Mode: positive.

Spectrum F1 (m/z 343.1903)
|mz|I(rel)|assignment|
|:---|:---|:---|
|81.0700|310|C6H9+|
|93.0698|335|C7H9+|
|95.0856|417|C7H11+|
|105.0698|418|C8H9+|
|107.0855|574|C8H11+|
|131.0857|374||
|143.0854|329|C11H11+|
|145.1013|463||
|155.0857|344|C12H11+|
|169.1012|474|C13H13+|
|181.1012|640|C14H13+|
|195.1169|518|C15H15+|
|227.1069|310|C15H15O2+|
|237.1639|899|C18H21+|
|265.1583|999|C19H21O+ loss of C2H6O3|
|283.1690|591|C19H23O2+ loss of C2H4O2|
|293.1531|734|C20H21O2+ loss of CH6O2|
|297.1842|421|C20H25O2+ loss of CH2O2|
Call: Ion formula C21H27O4+; adduct and structure open. Estimated probability 1.00. It comes off at 4.1 min.

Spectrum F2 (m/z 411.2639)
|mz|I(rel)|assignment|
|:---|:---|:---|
|81.0700|53|C6H9+|
|107.0855|104|C8H11+|
|109.1012|141|C8H13+|
|130.0499|422|C5H8NO3+|
|157.1010|64|C12H13+|
|181.1010|49|C14H13+|
|195.1168|91|C15H15+|
|197.1329|72|C15H17+|
|209.1328|77|C16H17+|
|251.1794|186|C19H23+|
|253.1947|56|C19H25+|
|282.2211|469|C20H28N+|
|283.2249|67||
|302.1647|54||
|303.1438|137||
|394.2380|238|C25H32NO3+ loss of NH3|
|395.2394|50||
|411.2652|999|C25H35N2O3+ (precursor)|
Call: Ion formula probably C25H35N2O3+. Estimated probability 0.76. It comes off at 4.2 min.

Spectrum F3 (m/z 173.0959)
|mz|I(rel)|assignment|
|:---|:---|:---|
|91.0542|96|C7H7+ loss of C5H6O|
|105.0699|162|C8H9+ loss of C4H4O|
|117.0698|310|C9H9+ loss of C3H4O|
|129.0699|51|C10H9+ loss of C2H4O|
|130.0778|117|C10H10+•|
|131.0491|45|C9H7O+ loss of C3H6|
|131.0858|70||
|143.0856|110|C11H11+ loss of CH2O|
|145.1012|999||
|146.1045|71||
|155.0855|73|C12H11+ loss of H2O|
|158.0727|36||
|173.0961|738|C12H13O+ (precursor)|
Call: Ion formula C12H13O+; adduct and structure open. Estimated probability 1.00. It comes off at 4.2 min.

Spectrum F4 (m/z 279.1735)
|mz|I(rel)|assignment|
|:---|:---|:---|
|119.0855|42|C9H11+|
|121.0647|51|C8H9O+|
|123.0804|73|C8H11O+|
|131.0855|48||
|143.0855|51|C11H11+|
|155.0855|97|C12H11+|
|157.1013|72|C12H13+|
|181.1011|89|C14H13+ loss of C6H10O|
|183.1168|64|C14H15+ loss of C6H8O|
|195.1168|109|C15H15+ loss of C5H8O|
|209.1324|85|C16H17+ loss of C4H6O|
|211.1117|44|C15H15O+ loss of C5H8|
|219.1168|59|C17H15+ loss of C3H8O|
|223.1121|51|C16H15O+ loss of C4H8|
|237.1274|89|C17H17O+ loss of C3H6|
|251.1792|227|C19H23+ loss of CO|
|261.1635|135|C20H21+ loss of H2O|
|279.1739|999|C20H23O+ (precursor)|
Call: Ion formula C20H23O+; adduct and structure open. Estimated probability 0.97. It comes off at 4.2 min.

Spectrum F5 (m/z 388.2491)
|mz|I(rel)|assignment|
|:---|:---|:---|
|69.0702|517|C5H9+|
|81.0701|451|C6H9+|
|95.0857|484|C7H11+|
|105.0699|392|C8H9+|
|107.0857|408|C8H11+|
|109.1012|999|C8H13+|
|119.0855|426|C9H11+|
|131.0856|412||
|143.0858|424|C11H11+|
|145.1013|472||
|157.1013|369|C12H13+|
|183.1171|333|C14H15+|
|241.1958|596|C18H25+|
|296.1997|350|C20H26NO+ loss of C3H8O3|
|328.2263|336|C21H30NO2+ loss of C2H4O2|
|356.2218|749|C22H30NO3+ loss of CH4O|
|370.2383|547|C23H32NO3+ loss of H2O|
|388.2500|894|C23H34NO4+ (precursor)|
Call: Ion formula probably C23H34NO4+. Estimated probability 0.57. It comes off at 4.2 min.

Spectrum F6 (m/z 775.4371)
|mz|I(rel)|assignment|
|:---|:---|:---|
|175.1116|33||
|339.1931|425|C20H28NaO3+|
|340.1961|39||
|397.1983|95|C22H30NaO5+|
|398.2018|110||
|399.2139|999|C22H32NaO5+|
|400.2171|106||
Call: Ion formula C44H64NaO10+; adduct and structure open. Estimated probability 0.90. It comes off at 4.2 min.

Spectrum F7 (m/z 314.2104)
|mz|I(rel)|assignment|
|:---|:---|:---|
|69.0702|89|C5H9+|
|81.0700|56|C6H9+|
|95.0855|71|C7H11+|
|105.0699|83|C8H9+|
|107.0855|61|C8H11+|
|117.0699|47|C9H9+|
|118.0652|48|C8H8N+|
|119.0855|65|C9H11+|
|131.0855|85||
|133.1011|60|C10H13+|
|143.0855|88|C11H11+|
|145.1012|269||
|155.0855|54|C12H11+|
|157.1013|47|C12H13+|
|172.1121|425|C12H14N+|
|173.0961|117|C12H13O+|
|190.1225|74|C12H16NO+|
|314.2108|999|C20H28NO2+ (precursor)|
Call: Ion formula C20H28NO2+; adduct and structure open. Estimated probability 0.98. It comes off at 4.2 min.

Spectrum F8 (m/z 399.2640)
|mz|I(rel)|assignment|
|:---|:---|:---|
|69.0702|178|C5H9+|
|81.0701|117|C6H9+|
|93.0699|66|C7H9+|
|95.0856|72|C7H11+|
|109.1013|143|C8H13+|
|132.0807|108|C9H10N+|
|151.0866|109|C8H11N2O+|
|195.0763|166|C9H11N2O3+|
|203.1179|85|C12H15N2O+|
|230.0807|89|C13H12NO3+|
|247.1073|114|C13H15N2O3+|
|249.1226|63|C13H17N2O3+|
|283.2293|65|C20H29N+•|
|339.1924|121||
|343.2017|175|C20H27N2O3+ loss of C4H8|
|355.2741|68|C23H35N2O+ loss of CO2|
|382.2382|92|C24H32NO3+ loss of NH3|
|399.2646|999|C24H35N2O3+ (precursor)|
Call: Precursor ion composition C24H35N2O3+; no structure assigned. It comes off at 4.3 min.

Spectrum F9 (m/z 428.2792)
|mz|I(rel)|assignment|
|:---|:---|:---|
|107.0856|47|C8H11+|
|109.1012|31||
|171.1043|163|C12H13N+•|
|172.1121|59|C12H14N+|
|175.0629|36||
|184.1122|46|C13H14N+|
|230.1174|57|C14H16NO2+|
|240.1745|77|C17H22N+|
|244.1333|33||
|245.1405|50||
|246.1488|32||
|286.1797|999|C18H24NO2+|
|287.1384|41||
|287.1844|112||
|288.1950|54|C18H26NO2+|
|382.2753|32||
|397.2501|34||
|428.2806|376|C26H38NO4+ (precursor)|
Call: Ion formula C26H38NO4+; adduct and structure open. Estimated probability 0.94. It comes off at 4.3 min.

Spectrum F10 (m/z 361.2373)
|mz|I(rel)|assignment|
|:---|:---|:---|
|55.0547|75|C4H7+|
|69.0701|46|C5H9+|
|83.0492|999|C5H7O+|
|105.0698|70|C8H9+|
|109.1011|81|C8H13+|
|119.0855|68|C9H11+|
|125.0960|57|C8H13O+|
|131.0855|70||
|133.1011|55|C10H13+|
|143.0855|98|C11H11+|
|145.1011|63||
|157.1012|108|C12H13+|
|159.1168|57|C12H15+|
|173.1324|82|C13H17+|
|175.1481|55||
|185.1324|238|C14H17+|
|199.1480|49||
|203.1431|186|C14H19O+|
Call: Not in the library, but it fragments like Stenbolone acetate (CC(=O)OC1CCC2C3CCC4CC(=O)C(C)=CC4(C)C3CCC12C) offset by +15.9949 = +O. 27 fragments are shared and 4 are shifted. So [M+H]+ of C22H32O4. The link is tentative. It comes off at 4.3 min.

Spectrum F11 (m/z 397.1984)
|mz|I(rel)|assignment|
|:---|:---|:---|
|69.0702|85|C5H9+|
|95.0855|61|C7H11+|
|109.1012|51|C8H13+|
|131.0855|57||
|143.0856|68|C11H11+|
|145.1013|97||
|155.0855|52|C12H11+|
|157.1013|71|C12H13+|
|173.0961|52|C12H13O+|
|177.0522|67|C8H10NaO3+|
|185.1325|78|C14H17+|
|195.1167|101|C15H15+|
|213.1274|58|C15H17O+|
|251.1791|52|C19H23+|
|269.1893|118|C19H25O+|
|337.1771|992|C20H26NaO3+ loss of C2H4O2|
|338.1803|89||
|397.1990|999|C22H30NaO5+ (precursor)|
Call: Likely formula C22H30O5 ([M+Na]+, ion C22H30NaO5+). Estimated probability 0.99. It comes off at 4.3 min.

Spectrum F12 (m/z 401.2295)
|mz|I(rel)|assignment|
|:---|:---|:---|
|81.0720|32||
|109.1034|82||
|145.1036|36||
|159.1193|32||
|185.1326|53|C14H17+|
|197.1327|30||
|199.1483|49|C15H19+|
|239.1799|35||
|241.1951|334|C18H25+|
|253.1950|62|C19H25+|
|305.2101|31||
|324.2321|186||
|337.1771|34||
|341.2088|108|C20H30NaO3+ loss of C2H4O2|
|369.2039|999|C21H30NaO4+ loss of CH4O|
|370.2028|65||
|370.2386|209||
|401.2286|149|C22H34NaO5+ (precursor)|
Call: Ion formula C22H34NaO5+; adduct and structure open. Estimated probability 0.92. It comes off at 4.3 min.

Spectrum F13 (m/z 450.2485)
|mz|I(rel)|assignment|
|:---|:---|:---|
|69.0702|241|C5H9+|
|81.0700|154|C6H9+|
|95.0855|199|C7H11+|
|105.0699|159|C8H9+|
|107.0855|146|C8H11+|
|131.0856|163||
|143.0856|149|C11H11+|
|145.1012|290||
|183.1169|377|C14H15+|
|201.1274|301|C14H17O+|
|211.1118|178|C15H15O+|
|239.1794|448|C18H23+|
|249.1637|166||
|257.1171|221|C16H17O3+|
|267.1740|495|C19H23O+|
|285.1844|913|C19H25O2+|
|295.1686|497||
|313.1791|999|C20H25O3+|
Call: Likely formula C24H32O7 ([M+NH4]+, ion C24H36NO7+). Estimated probability 1.00. It comes off at 4.4 min.

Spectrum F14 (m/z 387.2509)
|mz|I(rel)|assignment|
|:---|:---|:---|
|69.0702|36||
|81.0700|42|C6H9+|
|95.0856|34||
|105.0701|30||
|107.0856|34||
|109.1013|77|C8H13+|
|145.1013|34||
|244.1333|43||
|326.2145|55||
|327.2292|974|C20H32NaO2+ loss of C2H4O2|
|328.2321|126||
|355.2233|44|C21H32NaO3+ loss of CH4O|
|369.2016|90||
|387.2511|999|C22H36NaO4+ (precursor)|
Call: Likely formula C22H36O4 ([M+Na]+, ion C22H36NaO4+). Estimated probability 0.96. It comes off at 4.4 min.

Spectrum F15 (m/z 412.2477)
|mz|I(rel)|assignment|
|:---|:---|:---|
|81.0699|49|C6H9+|
|95.0854|44|C7H11+|
|105.0698|46|C8H9+|
|107.0854|148|C8H11+|
|109.1011|69|C8H13+|
|114.0549|44|C5H8NO2+|
|155.0854|50|C12H11+|
|157.1012|60|C12H13+|
|159.1168|50|C12H15+|
|183.1168|50|C14H15+|
|195.1167|87|C15H15+|
|197.1324|91|C15H17+|
|209.1324|59|C16H17+|
|210.0759|45|C10H12NO4+|
|251.1790|81|C19H23+|
|253.1948|54|C19H25+|
|303.1455|59|C17H21NO4+•|
|412.2484|999|C25H34NO4+ (precursor)|
Call: Ion formula C25H34NO4+; adduct and structure open. Estimated probability 0.95. It comes off at 4.4 min.

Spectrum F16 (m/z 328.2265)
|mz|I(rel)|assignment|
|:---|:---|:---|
|107.0855|41|C8H11+|
|145.0885|40||
|145.1011|121||
|157.1012|41|C12H13+|
|159.1167|45|C12H15+|
|172.1120|51|C12H14N+|
|173.0961|61|C12H13O+|
|174.1277|49|C12H16N+|
|186.1277|356|C13H16N+|
|187.1340|56||
|266.1538|40|C18H20NO+ loss of C3H10O|
|268.2057|457|C19H26N+ loss of C2H4O2|
|278.1898|106|C20H24N+ loss of CH6O2|
|281.1767|72||
|283.1691|72|C19H23O2+ loss of C2H7N|
|296.2003|999|C20H26NO+ loss of CH4O|
|297.2050|102||
|328.2270|188|C21H30NO2+ (precursor)|
Call: Ion formula C21H30NO2+; adduct and structure open. Estimated probability 0.98. It comes off at 4.4 min.

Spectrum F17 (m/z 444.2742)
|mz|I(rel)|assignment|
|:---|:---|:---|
|81.0700|338|C6H9+|
|93.0699|368|C7H9+|
|95.0855|352|C7H11+|
|105.0700|215|C8H9+|
|107.0855|413|C8H11+|
|109.1012|279|C8H13+|
|119.0856|240|C9H11+|
|159.1168|306|C12H15+|
|210.0761|933|C10H12NO4+|
|215.1797|335|C16H23+|
|224.0917|349|C11H14NO4+|
|240.0866|341|C11H14NO5+|
|250.1074|225|C13H16NO4+|
|262.1071|229|C14H16NO4+|
|274.1070|261|C15H16NO4+|
|304.1537|478|C17H22NO4+|
|412.2484|999|C25H34NO4+ loss of CH4O|
|444.2799|297||
Call: Ion formula C26H38NO5+; adduct and structure open. Estimated probability 0.95. It comes off at 4.4 min.

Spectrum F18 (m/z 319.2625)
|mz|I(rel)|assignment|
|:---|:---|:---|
|71.0494|265|C4H7O+|
|81.0700|470|C6H9+|
|95.0855|297|C7H11+|
|105.0699|520|C8H9+|
|109.1012|372|C8H13+|
|119.0856|425|C9H11+|
|121.1012|291|C9H13+|
|127.1118|490|C8H15O+|
|145.1012|407||
|147.1169|999|C11H15+|
|157.1013|294|C12H13+|
|159.1170|641|C12H15+|
|161.1325|300|C12H17+|
|173.1325|256|C13H17+|
|201.1638|642|C15H21+|
|213.1638|289||
|269.2263|294|C20H29+ loss of CH6O2|
|287.2365|758|C20H31O+ loss of CH4O|
Call: Ion formula C21H35O2+; adduct and structure open. Estimated probability 1.00. It comes off at 4.4 min.

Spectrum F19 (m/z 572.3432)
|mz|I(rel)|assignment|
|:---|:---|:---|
|67.0546|337|C5H7+|
|81.0700|379|C6H9+|
|91.0542|291|C7H7+|
|93.0699|275|C7H9+|
|95.0855|354|C7H11+|
|105.0699|330|C8H9+|
|119.0856|438|C9H11+|
|121.1012|415|C9H13+|
|131.0855|402||
|133.1012|430|C10H13+|
|147.1168|261|C11H15+|
|157.1013|248|C12H13+|
|171.1168|370|C13H15+|
|185.1326|271|C14H17+|
|189.1638|309|C14H21+|
|203.1795|537|C15H23+|
|269.2261|777|C20H29+|
|287.2365|999|C20H31O+|
Call: Likely formula C29H46O10 ([M+NH4]+, ion C29H50NO10+). Estimated probability 0.98. It comes off at 4.4 min.

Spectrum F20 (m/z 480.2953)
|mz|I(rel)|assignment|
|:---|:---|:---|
|69.0702|381|C5H9+|
|81.0700|507|C6H9+|
|95.0856|509|C7H11+|
|107.0855|361|C8H11+|
|109.1013|389|C8H13+|
|119.0857|406|C9H11+|
|131.0856|394||
|143.0856|435|C11H11+|
|145.1013|436||
|157.1012|450|C12H13+|
|159.1169|362|C12H15+|
|171.1168|365|C13H15+|
|183.1172|350|C14H15+|
|199.1482|464|C15H19+|
|209.1325|461|C16H17+|
|227.1431|422|C16H19O+|
|265.1947|390||
|283.2053|999|C20H27O+|
Call: Likely formula C26H38O7 ([M+NH4]+, ion C26H42NO7+). Estimated probability 0.97. It comes off at 4.5 min.

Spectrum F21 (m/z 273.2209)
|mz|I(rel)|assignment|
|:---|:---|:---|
|81.0700|238|C6H9+|
|95.0855|290|C7H11+|
|107.0855|222|C8H11+|
|109.1012|242|C8H13+|
|119.0856|325|C9H11+|
|131.0856|702||
|145.1012|540||
|147.1170|251|C11H15+|
|159.1169|244|C12H15+|
|161.1329|203|C12H17+|
|187.1481|433|C14H19+ loss of C5H10O|
|189.1642|230|C14H21+ loss of C5H8O|
|199.1481|453|C15H19+ loss of C4H10O|
|201.1638|293|C15H21+ loss of C4H8O|
|215.1796|219|C16H23+ loss of C3H6O|
|216.1830|236||
|255.2105|582|C19H27+ loss of H2O|
|273.2207|999|C19H29O+ (precursor)|
Call: Ion formula C19H29O+; adduct and structure open. Estimated probability 1.00. It comes off at 4.5 min.

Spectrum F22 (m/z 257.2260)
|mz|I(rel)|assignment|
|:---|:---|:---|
|69.0702|64|C5H9+|
|81.0701|62|C6H9+|
|95.0855|77|C7H11+|
|105.0699|65|C8H9+|
|109.1012|103|C8H13+|
|119.0855|74|C9H11+|
|131.0856|80||
|135.1168|70|C10H15+|
|145.1013|176||
|147.1169|78|C11H15+|
|159.1169|101|C12H15+ loss of C7H14|
|161.1326|136|C12H17+ loss of C7H12|
|173.1326|79|C13H17+ loss of C6H12|
|175.1483|90|C13H19+ loss of C6H10|
|183.1170|87||
|187.1483|155|C14H19+ loss of C5H10|
|201.1638|286|C15H21+ loss of C4H8|
|257.2263|999|C19H29+ (precursor)|
Call: Ion formula C19H29+; adduct and structure open. Estimated probability 1.00. It comes off at 4.5 min.

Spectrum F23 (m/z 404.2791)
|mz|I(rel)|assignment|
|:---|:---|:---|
|69.0702|187|C5H9+|
|81.0701|102|C6H9+|
|95.0856|95|C7H11+|
|102.0550|78|C4H8NO2+|
|105.0699|106|C8H9+|
|109.1013|147|C8H13+|
|131.0857|73||
|145.1013|137||
|159.1169|67|C12H15+|
|202.0861|74|C12H12NO2+|
|214.1224|67|C14H16NO+|
|216.1381|83|C14H18NO+|
|258.1849|87|C17H24NO+|
|326.2477|521|C22H32NO+ loss of C2H6O3|
|340.2274|134|C22H30NO2+ loss of C2H8O2|
|372.2537|999|C23H34NO3+ loss of CH4O|
|373.2570|119||
|404.2820|175|C24H38NO4+ (precursor)|
Call: Likely formula C24H37NO4 ([M+H]+, ion C24H38NO4+). Estimated probability 0.96. It comes off at 4.5 min.

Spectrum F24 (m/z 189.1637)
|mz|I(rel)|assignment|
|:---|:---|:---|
|67.0546|37|C5H7+|
|69.0702|28|C5H9+|
|81.0700|291|C6H9+|
|91.0542|73|C7H7+ loss of C7H14|
|93.0699|138|C7H9+ loss of C7H12|
|95.0855|340|C7H11+ loss of C7H10|
|105.0699|245|C8H9+ loss of C6H12|
|107.0855|170|C8H11+ loss of C6H10|
|109.1012|124|C8H13+ loss of C6H8|
|119.0856|316|C9H11+ loss of C5H10|
|121.1012|55|C9H13+ loss of C5H8|
|133.1012|436|C10H13+ loss of C4H8|
|143.0857|32||
|145.1010|30||
|147.1169|213|C11H15+ loss of C3H6|
|161.0963|35||
|161.1325|159|C12H17+ loss of C2H4|
|189.1638|999|C14H21+ (precursor)|
Call: Ion formula C14H21+; adduct and structure open. Estimated probability 1.00. It comes off at 4.5 min.

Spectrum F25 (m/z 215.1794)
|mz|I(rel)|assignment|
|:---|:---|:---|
|81.0701|69|C6H9+|
|93.0700|84|C7H9+|
|95.0856|98|C7H11+|
|105.0699|133|C8H9+|
|107.0856|151|C8H11+|
|109.1013|63|C8H13+|
|119.0856|187|C9H11+ loss of C7H12|
|121.1012|133|C9H13+ loss of C7H10|
|131.0856|150||
|133.1011|85|C10H13+ loss of C6H10|
|145.1013|293||
|147.1169|74|C11H15+ loss of C5H8|
|159.1169|446|C12H15+ loss of C4H8|
|169.1014|35||
|173.1326|165|C13H17+ loss of C3H6|
|187.1483|67|C14H19+ loss of C2H4|
|197.1323|43||
|215.1797|999|C16H23+ (precursor)|
Call: Ion formula C16H23+; adduct and structure open. Estimated probability 1.00. It comes off at 4.5 min.

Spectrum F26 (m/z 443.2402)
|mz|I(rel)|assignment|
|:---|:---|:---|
|69.0701|31|C5H9+|
|81.0700|36|C6H9+|
|93.0699|35|C7H9+|
|95.0855|39|C7H11+|
|105.0699|39|C8H9+|
|107.0856|30|C8H11+|
|109.1012|33|C8H13+|
|119.0855|41|C9H11+|
|131.0856|33||
|145.1012|33||
|157.1014|36|C12H13+|
|159.1170|102|C12H15+|
|323.1975|78|C20H28NaO2+|
|382.2056|36||
|383.2193|497|C22H32NaO4+ loss of C2H4O2|
|384.2224|69||
|412.2487|57||
|443.2401|999|C24H36NaO6+ (precursor)|
Call: Likely formula C24H36O6 ([M+Na]+, ion C24H36NaO6+). Class: Prenol lipids. Estimated probability 0.98. It comes off at 4.5 min.

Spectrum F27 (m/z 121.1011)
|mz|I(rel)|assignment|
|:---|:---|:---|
|55.0547|33||
|79.0544|279|C6H7+ loss of C3H6|
|91.0543|138|C7H7+ loss of C2H6|
|93.0699|566|C7H9+ loss of C2H4|
|95.0492|85||
|103.0543|94||
|105.0699|999|C8H9+ loss of CH4|
|106.0778|53||
|119.0856|152||
|121.1012|899|C9H13+ (precursor)|
Call: Ion formula C9H13+; adduct and structure open. Class: Benzene and substituted derivatives. Estimated probability 1.00. It comes off at 4.5 min.

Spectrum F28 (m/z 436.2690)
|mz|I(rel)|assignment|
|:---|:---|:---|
|69.0702|175|C5H9+|
|95.0855|155|C7H11+|
|105.0699|174|C8H9+|
|107.0855|129|C8H11+|
|119.0856|363|C9H11+|
|131.0856|193||
|145.1012|274||
|147.1168|564|C11H15+|
|157.1013|999|C12H13+|
|159.1169|141|C12H15+|
|163.1117|152|C11H15O+|
|169.1012|192|C13H13+|
|175.1118|422|C12H15O+|
|183.1169|171|C14H15+|
|197.1325|277|C15H17+|
|253.1949|292|C19H25+|
|281.1895|317||
|299.1999|222|C20H27O2+|
Call: Likely formula C24H34O6 ([M+NH4]+, ion C24H38NO6+). Class: Prenol lipids. Estimated probability 1.00. It comes off at 4.6 min.

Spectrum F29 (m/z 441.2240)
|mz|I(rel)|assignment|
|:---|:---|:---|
|69.0702|23|C5H9+|
|81.0700|20|C6H9+|
|83.0104|17|C2H4NaO2+|
|95.0854|30|C7H11+|
|105.0700|29|C8H9+|
|107.0856|23|C8H11+|
|119.0856|29|C9H11+|
|131.0856|25||
|145.1013|39||
|147.1169|44|C11H15+|
|157.1012|61|C12H13+|
|159.1171|24|C12H15+|
|175.1127|29|C12H15O+|
|321.1822|67|C20H26NaO2+|
|339.1888|19||
|381.2039|200|C22H30NaO4+ loss of C2H4O2|
|382.2052|30||
|441.2248|999|C24H34NaO6+ (precursor)|
Call: Likely formula C24H34O6 ([M+Na]+, ion C24H34NaO6+). Class: Prenol lipids. Estimated probability 0.99. It comes off at 4.6 min.

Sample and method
Source given for the study: environmental samples
MS platform: Q Exactive
Preparation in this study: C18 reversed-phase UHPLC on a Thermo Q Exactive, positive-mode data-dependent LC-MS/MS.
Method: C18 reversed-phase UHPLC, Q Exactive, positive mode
Project: EMP 500 Metabolomics
